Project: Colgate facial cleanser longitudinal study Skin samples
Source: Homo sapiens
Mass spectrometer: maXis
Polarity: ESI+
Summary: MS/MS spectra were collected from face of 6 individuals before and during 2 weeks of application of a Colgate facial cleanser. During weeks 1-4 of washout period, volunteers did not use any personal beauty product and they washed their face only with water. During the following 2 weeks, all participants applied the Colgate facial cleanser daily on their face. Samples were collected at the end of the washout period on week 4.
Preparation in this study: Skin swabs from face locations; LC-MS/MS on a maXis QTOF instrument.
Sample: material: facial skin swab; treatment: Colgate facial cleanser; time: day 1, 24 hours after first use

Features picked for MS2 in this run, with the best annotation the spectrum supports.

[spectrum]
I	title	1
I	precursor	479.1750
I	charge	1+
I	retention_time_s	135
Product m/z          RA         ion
    167.070          49  C9H11O3+
    185.081          92  C9H13O4+
    194.058          45
    197.079          36 C10H13O4+
    209.081          99 C11H13O4+
    227.089          78 C11H15O5+
    251.088          41
    263.092          42 C14H15O5+
    281.101         100 C14H17O6+
    299.110          41 C14H19O7+
Assignment: Level 3: C20H30O13 | [M+H]+ | Kelampayoside A or isomer | COc1cc(OC2OC(COC3OCC(O)(CO)C3O)C(O)C(O)C2O)cc(OC)c1OC The isomer 2-[(3,4,5-trihydroxyoxan-2-yl)oxymethyl]-6-(3,4,5-trimethoxyphenoxy)oxane-3,4,5-triol (COc1cc(OC2OC(COC3OCC(O)C(O)C3O)C(O)C(O)C2O)cc(OC)c1OC) fits about as well. Belongs to Organooxygen compounds.

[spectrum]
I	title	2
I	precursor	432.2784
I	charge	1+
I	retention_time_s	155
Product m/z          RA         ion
    133.088          26
    177.111          11  C8H17O4+
    205.118           5
    221.140           5
    298.173           6
    309.199           8
    415.253         100 C18H39O10+ (NH3 lost)
    416.256          18
    417.255           5
    432.281          62 precursor
Assignment: Composition C18H42NO10+; not identified further. Class: Organooxygen compounds. Estimated probability 1.00.

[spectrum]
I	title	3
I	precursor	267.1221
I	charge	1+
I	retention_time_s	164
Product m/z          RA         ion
    159.080           3  C11H11O+
    187.076           9 C12H11O2+ (C2H8O3 lost)
    189.089           3 C12H13O2+ (C2H6O3 lost)
    216.079           2
    231.104           4
    237.110           2
    249.112         100 C14H17O4+ (H2O lost)
    250.115          13
Assignment: Level 3: related to the [M+H]+ ion of Citrinin, CC1=c2c(C)c(O)c(C(=O)O)c(O)c2=COC1C, with +CH4 (+16.0313 Da). So [M+H]+ of C14H18O5. The scaffold is a hypothesis.

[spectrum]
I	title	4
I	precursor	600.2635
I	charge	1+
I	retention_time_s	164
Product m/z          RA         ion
    123.045          10
    187.077          13
    207.099          10 C12H15O3+
    219.101           8 C13H15O3+
    249.112         100 C14H17O4+
    250.117          27
    267.125          40
    268.124          15
    325.159           8  C24H21O+
    483.215           8
Assignment: Composition C28H42NO13+; not identified further. Class: Lignan glycosides. Estimated probability 0.99.

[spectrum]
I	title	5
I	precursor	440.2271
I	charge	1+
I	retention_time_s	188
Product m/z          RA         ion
    167.070         100  C9H11O3+
    193.088          30
    211.097          21 C11H15O4+
    313.159          15
    355.156          23
    387.182          33 C22H27O6+ (2 H2O + NH3 lost)
    405.190          66 C22H29O7+ (H2O + NH3 lost)
    423.243          15
    424.201          14
    438.225          19
Assignment: Composition C22H34NO8+; not identified further. Estimated probability 0.91.

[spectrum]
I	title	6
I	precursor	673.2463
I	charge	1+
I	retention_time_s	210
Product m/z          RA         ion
    151.038          14   C8H7O3+
    169.053           5
    181.049         100   C9H9O4+
    182.052           5
    199.059           4
    313.092          30 C14H17O8+
    314.094           4
    325.092           6 C15H17O8+
    331.152          10 C19H23O5+
    343.102          19 C15H19O9+
Assignment: Composition C34H41O14+; not identified further. Class: Tannins. Estimated probability 0.93.

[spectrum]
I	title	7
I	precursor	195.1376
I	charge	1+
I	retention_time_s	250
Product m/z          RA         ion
     91.054           7     C7H7+
     93.069          17     C7H9+
     97.064           6 C6H9O+ (C6H10O lost)
    123.117           9 C9H15+ (C3H4O2 lost)
    131.084           9 C10H11+ (C2H8O2 lost)
    135.117           9 C10H15+ (C2H4O2 lost)
    149.132          17 C11H17+ (CH2O2 lost)
    159.115          12 C12H15+ (2 H2O lost)
    177.128          19 C12H17O+ (H2O lost)
    195.138         100 precursor
Assignment: Composition C12H19O2+; not identified further. Estimated probability 1.00.

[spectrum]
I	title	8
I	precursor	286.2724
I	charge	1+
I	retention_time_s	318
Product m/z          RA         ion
     97.103           7
    167.145           7
    169.121           7
    200.149           9
    238.243           7
    241.224          11
    244.232           7
    250.245           8
    268.262         100 C17H34NO+ (H2O lost)
    269.268          29
Assignment: C17H36NO2+; most likely C17H35NO2 as [M+H]+. No structure assigned. Estimated probability 0.93.

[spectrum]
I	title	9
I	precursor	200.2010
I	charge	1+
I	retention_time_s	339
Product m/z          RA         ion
     97.100          28    C7H13+
    107.084          19 C8H11+ (C4H15NO lost)
    123.116           8 C9H15+ (C3H11NO lost)
    153.096          13
    157.078          10
    173.113           9
    183.103           9
    200.200         100 precursor
Assignment: Composition C12H26NO+; not identified further. Estimated probability 1.00.

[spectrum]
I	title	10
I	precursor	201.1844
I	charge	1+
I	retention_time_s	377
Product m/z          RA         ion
     89.058           7
     99.083           1
    103.075          11 C5H11O2+ (C7H14 lost)
    109.102           2 C8H13+ (C4H12O2 lost)
    117.089           2
    125.097           1
    131.107           1 C7H15O2+ (C5H10 lost)
    163.148           2
    183.174           1 C12H23O+ (H2O lost)
    201.185         100 precursor
Assignment: Composition C12H25O2+; not identified further. May be an in-source fragment. Estimated probability 1.00.

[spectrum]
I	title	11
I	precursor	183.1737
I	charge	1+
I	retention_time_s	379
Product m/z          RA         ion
     81.069           5     C6H9+
     83.085          19    C6H11+
     85.101          33 C6H13+ (C6H10O lost)
     95.085         100 C7H11+ (C5H12O lost)
     97.098          14
     99.114          16
    109.102          16 C8H13+ (C4H10O lost)
    121.099           6
    123.115          15 C9H15+ (C3H8O lost)
    183.175          30 precursor
Assignment: Composition C12H23O+; not identified further. May be an in-source fragment. Estimated probability 1.00.

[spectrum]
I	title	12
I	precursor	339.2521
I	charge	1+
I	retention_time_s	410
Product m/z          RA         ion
    109.060           7
    195.130          10
    239.082           6
    291.223           8
    293.210         100 C18H29O3+ (C2H6O lost)
    294.220          12
    317.206           6
    337.097          22
    337.253           7
    339.251          19 precursor
Assignment: Composition C20H35O4+; not identified further. Estimated probability 0.96.

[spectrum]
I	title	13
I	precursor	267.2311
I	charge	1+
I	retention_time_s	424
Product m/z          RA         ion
    111.116          22    C8H15+
    125.132          20    C9H17+
    134.101          14
    135.118          17
    147.117          14
    185.151          14
    231.212         100 C17H27+ (2 H2O lost)
    232.216          19
    237.223          16
    249.218          44 C17H29O+ (H2O lost)
Assignment: C17H31O2+; most likely C17H30O2 as [M+H]+. No structure assigned. Estimated probability 0.90.
Chance of each structure for C17H30O2 [M+H]+: 0.12 5-[(Z)-tridec-5-enyl]oxolan-2-one, CCCCCCCC=CCCCCC1CCC(=O)O1; 0.10 5-[(E)-tridec-4-enyl]oxolan-2-one, CCCCCCCCC=CCCCC1CCC(=O)O1; 0.03 15-propyl-1-oxacyclopentadec-7-en-2-one, CCCC1CCCCCCC=CCCCCC(=O)O1; 0.75 none of these

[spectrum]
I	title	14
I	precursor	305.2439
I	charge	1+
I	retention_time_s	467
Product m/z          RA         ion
    113.057           3 C4H10NaO2+
    119.083           3
    123.117           5    C9H15+
    149.132           3   C11H17+
    241.193           3
    289.253           4
    303.151           3
    303.177           3
    305.245         100 precursor
Assignment: Composition C18H34NaO2+; not identified further. This ion alone may not settle the call. Estimated probability 0.92.

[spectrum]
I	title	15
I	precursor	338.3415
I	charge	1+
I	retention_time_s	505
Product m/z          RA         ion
     97.101           2    C7H13+
    111.117           2    C8H15+
    135.116           1   C10H15+
    163.147           1   C12H19+
    170.152           1 C10H20NO+
    240.232           1 C15H30NO+ (C7H14 lost)
    303.303           3 C22H39+ (H2O + NH3 lost)
    321.314          11 C22H41O+ (NH3 lost)
    322.319           2
    338.341         100 precursor
Assignment: Lipid FA 22:1 amide (C22H43NO, [M+H]+); chains and positions are not fixed. Estimated probability 0.94.

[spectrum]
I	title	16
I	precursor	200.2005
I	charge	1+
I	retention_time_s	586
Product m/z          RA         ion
     88.075          12  C4H10NO+
    102.091           5 C5H12NO+ (C7H14 lost)
    116.101           2
    138.065           4
    141.134           3
    182.083           5
    200.201         100 precursor
Assignment: C12H26NO+; most likely C12H25NO as [M+H]+. No structure assigned. Estimated probability 0.99.
Chance of each structure for C12H25NO [M+H]+: 0.47 Dodecanamide, CCCCCCCCCCCC(N)=O; 0.03 N,N-Dimethyldecanamide, CCCCCCCCCC(=O)N(C)C; 0.50 none of these
